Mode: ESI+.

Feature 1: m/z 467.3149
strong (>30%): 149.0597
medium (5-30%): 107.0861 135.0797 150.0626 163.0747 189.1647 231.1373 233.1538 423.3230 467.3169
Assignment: The ion is C30H43O4+. Estimated probability 0.99. Retention time: 6.5 min.
Peak assignments: 107.0861 = C8H11+ | 135.0797 = C9H11O+ | 149.0597 = C9H9O2+ | 163.0747 = C10H11O2+ | 231.1373 = C15H19O2+ | 233.1538 = C15H21O2+ | 467.3169 = precursor

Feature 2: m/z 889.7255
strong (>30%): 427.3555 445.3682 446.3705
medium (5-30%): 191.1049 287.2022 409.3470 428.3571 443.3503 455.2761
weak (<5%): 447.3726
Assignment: The ion is C58H97O6+. Estimated probability 0.97. Retention time: 6.6 min.
Peak assignments: 409.3470 = C29H45O+ | 427.3555 = C29H47O2+ | 443.3503 = C29H47O3+ | 445.3682 = C29H49O3+

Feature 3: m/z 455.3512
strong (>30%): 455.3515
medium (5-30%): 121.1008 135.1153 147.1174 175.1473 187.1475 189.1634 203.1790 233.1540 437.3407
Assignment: Level 3: related to the [M+H-2H2O]+ ion of Obeticholic acid, CCC1C(O)C2C3CCC(C(C)CCC(=O)O)C3(C)CCC2C2(C)CCC(O)CC12, with +C4H6O (+70.0419 Da). (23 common, 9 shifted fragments) Ion formula C30H47O3+. The formula is firmer than the structure. Retention time: 6.6 min.
Peak assignments: 147.1174 = C11H15+ | 175.1473 = C13H19+ | 187.1475 = C14H19+ | 189.1634 = C14H21+ | 203.1790 = C15H23+ | 233.1540 = C15H21O2+ | 455.3515 = precursor

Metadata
Organism: Atta texana
Instrument: maXis
Run details: setting: fungus garden layer D; extract: dichloromethane-methanol (2:1); material: fungus garden; method: C18 reversed phase LC, maXis Q-TOF, ESI positive
Study: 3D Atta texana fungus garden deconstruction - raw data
Keywords: Atta texana, Fungus-growing Atta texana
